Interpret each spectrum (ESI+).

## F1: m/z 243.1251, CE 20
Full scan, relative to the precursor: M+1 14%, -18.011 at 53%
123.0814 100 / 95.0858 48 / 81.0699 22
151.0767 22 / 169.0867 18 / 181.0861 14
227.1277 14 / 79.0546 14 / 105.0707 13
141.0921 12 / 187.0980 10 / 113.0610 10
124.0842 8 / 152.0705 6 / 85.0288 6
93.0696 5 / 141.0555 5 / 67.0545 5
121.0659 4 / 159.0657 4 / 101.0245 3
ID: Ion formula C12H19O5+; adduct and structure open. RT 197 s.
Peaks: 67.0545 C5H7+; 79.0546 C6H7+; 81.0699 C6H9+; 85.0288 C4H5O2+; 93.0696 C7H9+; 95.0858 C7H11+; 105.0707 C8H9+; 113.0610 C6H9O2+; 121.0659 C8H9O+; 123.0814 C8H11O+; 141.0555 C7H9O3+; 141.0921 C8H13O2+; 151.0767 C9H11O2+ (C3H8O3 lost); 169.0867 C9H13O3+ (C3H6O2 lost); 181.0861 C10H13O3+ (C2H6O2 lost); 187.0980 C9H15O4+ (C3H4O lost)

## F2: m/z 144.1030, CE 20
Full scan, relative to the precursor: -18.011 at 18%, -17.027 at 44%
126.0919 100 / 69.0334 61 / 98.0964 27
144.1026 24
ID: Ion formula C7H14NO2+; adduct and structure open. RT 186 s.
Peaks: 69.0334 C4H5O+ (C3H9NO lost); 98.0964 C6H12N+ (CH2O2 lost); 126.0919 C7H12NO+ (H2O lost); 144.1026 precursor

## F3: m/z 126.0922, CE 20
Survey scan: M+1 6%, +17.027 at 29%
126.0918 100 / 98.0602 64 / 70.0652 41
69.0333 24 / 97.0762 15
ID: Ion formula C7H12NO+; adduct and structure open. May be an in-source fragment. RT 203 s.
Peaks: 69.0333 C4H5O+ (C3H7N lost); 70.0652 C4H8N+ (C3H4O lost); 98.0602 C5H8NO+ (C2H4 lost); 126.0918 precursor

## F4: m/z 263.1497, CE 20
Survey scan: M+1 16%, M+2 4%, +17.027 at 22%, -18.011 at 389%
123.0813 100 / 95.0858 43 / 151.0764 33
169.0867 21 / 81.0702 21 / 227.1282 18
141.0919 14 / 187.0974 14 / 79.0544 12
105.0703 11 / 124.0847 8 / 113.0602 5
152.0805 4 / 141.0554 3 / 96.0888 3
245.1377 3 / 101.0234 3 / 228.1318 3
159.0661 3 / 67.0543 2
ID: Likely formula C12H22O6 ([M+H]+, ion C12H23O6+). RT 189 s.
Peaks: 79.0544 C6H7+; 81.0702 C6H9+; 95.0858 C7H11+; 105.0703 C8H9+; 113.0602 C6H9O2+; 123.0813 C8H11O+; 141.0919 C8H13O2+; 151.0764 C9H11O2+; 169.0867 C9H13O3+ (C3H10O3 lost); 187.0974 C9H15O4+ (C3H8O2 lost); 227.1282 C12H19O4+ (2 H2O lost)

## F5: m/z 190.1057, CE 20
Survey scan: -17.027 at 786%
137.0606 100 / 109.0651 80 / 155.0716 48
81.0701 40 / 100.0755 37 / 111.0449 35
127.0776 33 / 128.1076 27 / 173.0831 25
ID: Ion formula C8H16NO4+; adduct and structure open. RT 183 s.
Peaks: 81.0701 C6H9+; 109.0651 C7H9O+ (CH7NO3 lost); 111.0449 C6H7O2+ (C2H9NO2 lost); 127.0776 C7H11O2+ (CH5NO2 lost); 137.0606 C8H9O2+ (2 H2O + NH3 lost); 155.0716 C8H11O3+ (H2O + NH3 lost); 173.0831 C8H13O4+ (NH3 lost)

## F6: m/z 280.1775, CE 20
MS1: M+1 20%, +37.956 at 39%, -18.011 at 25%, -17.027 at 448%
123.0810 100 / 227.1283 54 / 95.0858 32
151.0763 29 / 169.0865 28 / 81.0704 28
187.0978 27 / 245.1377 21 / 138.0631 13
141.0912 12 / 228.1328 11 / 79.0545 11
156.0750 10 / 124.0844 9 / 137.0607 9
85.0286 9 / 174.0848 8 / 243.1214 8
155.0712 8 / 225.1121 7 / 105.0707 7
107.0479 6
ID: Ion formula C12H26NO6+; adduct and structure open. This ion alone may not settle the call. RT 189 s.
Peaks: 79.0545 C6H7+; 81.0704 C6H9+; 85.0286 C4H5O2+; 95.0858 C7H11+; 105.0707 C8H9+; 107.0479 C7H7O+; 123.0810 C8H11O+; 137.0607 C8H9O2+; 141.0912 C8H13O2+; 151.0763 C9H11O2+; 169.0865 C9H13O3+; 187.0978 C9H15O4+ (C3H11NO2 lost); 227.1283 C12H19O4+ (2 H2O + NH3 lost); 245.1377 C12H21O5+ (H2O + NH3 lost)

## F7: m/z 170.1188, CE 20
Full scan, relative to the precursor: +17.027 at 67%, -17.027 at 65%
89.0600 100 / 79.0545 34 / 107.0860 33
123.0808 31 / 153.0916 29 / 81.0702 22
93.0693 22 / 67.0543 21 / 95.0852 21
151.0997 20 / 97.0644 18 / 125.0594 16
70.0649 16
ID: Ion formula C9H16NO2+; adduct and structure open. RT 212 s.
Peaks: 67.0543 C5H7+; 70.0649 C4H8N+; 79.0545 C6H7+ (C3H9NO2 lost); 81.0702 C6H9+ (C3H7NO2 lost); 93.0693 C7H9+ (C2H7NO2 lost); 95.0852 C7H11+ (C2H5NO2 lost); 97.0644 C6H9O+ (C3H7NO lost); 107.0860 C8H11+ (CH5NO2 lost); 123.0808 C8H11O+ (CH5NO lost); 125.0594 C7H9O2+ (C2H7N lost); 153.0916 C9H13O2+ (NH3 lost)

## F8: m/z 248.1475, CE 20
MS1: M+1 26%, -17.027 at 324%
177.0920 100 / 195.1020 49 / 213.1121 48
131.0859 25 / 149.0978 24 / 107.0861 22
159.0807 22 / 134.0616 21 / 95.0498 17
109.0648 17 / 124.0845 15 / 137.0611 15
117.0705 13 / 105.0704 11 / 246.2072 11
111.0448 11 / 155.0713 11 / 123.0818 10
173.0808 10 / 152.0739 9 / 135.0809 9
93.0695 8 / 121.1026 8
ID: Ion formula C11H22NO5+; adduct and structure open. RT 217 s.
Peaks: 93.0695 C7H9+; 95.0498 C6H7O+; 105.0704 C8H9+; 107.0861 C8H11+; 109.0648 C7H9O+; 111.0448 C6H7O2+; 117.0705 C9H9+; 121.1026 C9H13+; 123.0818 C8H11O+; 131.0859 C10H11+; 135.0809 C9H11O+; 137.0611 C8H9O2+; 149.0978 C10H13O+ (CH9NO4 lost); 155.0713 C8H11O3+ (C3H11NO2 lost); 159.0807 C11H11O+ (H11NO4 lost); 173.0808 C8H13O4+ (C3H9NO lost); 177.0920 C11H13O2+ (H9NO3 lost); 195.1020 C11H15O3+ (2 H2O + NH3 lost); 213.1121 C11H17O4+ (H2O + NH3 lost)

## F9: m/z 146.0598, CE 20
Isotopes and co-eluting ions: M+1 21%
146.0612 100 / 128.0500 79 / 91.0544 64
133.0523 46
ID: Ion formula C9H8NO+; adduct and structure open. RT 206 s.
Peaks: 91.0544 C7H7+ (C2HNO lost); 128.0500 C9H6N+ (H2O lost); 146.0612 precursor

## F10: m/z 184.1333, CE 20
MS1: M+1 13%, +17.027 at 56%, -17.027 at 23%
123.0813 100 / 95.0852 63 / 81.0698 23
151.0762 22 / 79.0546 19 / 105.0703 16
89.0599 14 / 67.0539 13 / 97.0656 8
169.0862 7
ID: Ion formula C10H18NO2+; adduct and structure open. RT 181 s.
Peaks: 67.0539 C5H7+; 79.0546 C6H7+; 81.0698 C6H9+; 95.0852 C7H11+ (C3H7NO2 lost); 97.0656 C6H9O+ (C4H9NO lost); 105.0703 C8H9+ (C2H9NO2 lost); 123.0813 C8H11O+ (C2H7NO lost)

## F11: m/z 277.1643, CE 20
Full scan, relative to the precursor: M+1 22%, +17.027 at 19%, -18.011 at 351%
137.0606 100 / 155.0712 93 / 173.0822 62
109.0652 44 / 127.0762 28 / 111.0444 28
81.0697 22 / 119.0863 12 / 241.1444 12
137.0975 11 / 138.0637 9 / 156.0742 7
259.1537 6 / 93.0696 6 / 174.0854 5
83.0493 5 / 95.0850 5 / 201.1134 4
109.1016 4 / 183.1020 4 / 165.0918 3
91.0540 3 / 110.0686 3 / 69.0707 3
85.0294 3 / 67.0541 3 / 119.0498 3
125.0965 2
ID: Ion formula C13H25O6+; adduct and structure open. This ion alone may not settle the call. RT 180 s.
Peaks: 81.0697 C6H9+; 83.0493 C5H7O+; 93.0696 C7H9+; 95.0850 C7H11+; 109.0652 C7H9O+; 111.0444 C6H7O2+; 119.0863 C9H11+; 127.0762 C7H11O2+; 137.0606 C8H9O2+; 137.0975 C9H13O+; 173.0822 C8H13O4+; 201.1134 C10H17O4+ (C3H8O2 lost); 241.1444 C13H21O4+ (2 H2O lost); 259.1537 C13H23O5+ (H2O lost)

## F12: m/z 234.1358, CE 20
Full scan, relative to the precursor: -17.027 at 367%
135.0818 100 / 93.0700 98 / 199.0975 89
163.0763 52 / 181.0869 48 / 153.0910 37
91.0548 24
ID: Likely formula C10H16O5 ([M+NH4]+, ion C10H20NO5+). RT 217 s.
Peaks: 91.0548 C7H7+; 93.0700 C7H9+; 135.0818 C9H11O+ (CH9NO4 lost); 153.0910 C9H13O2+ (CH7NO3 lost); 163.0763 C10H11O2+ (H9NO3 lost); 181.0869 C10H13O3+ (2 H2O + NH3 lost); 199.0975 C10H15O4+ (H2O + NH3 lost)

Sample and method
Species: Homo sapiens
Acquired on: Bruker Impact II QqTOF
Clinical group: compensated NAFLD-related cirrhosis
Material: serum
Method: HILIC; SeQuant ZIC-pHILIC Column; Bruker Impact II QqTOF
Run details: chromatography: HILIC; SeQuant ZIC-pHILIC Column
Project: Cirrhosis-related metabolomics study
Repository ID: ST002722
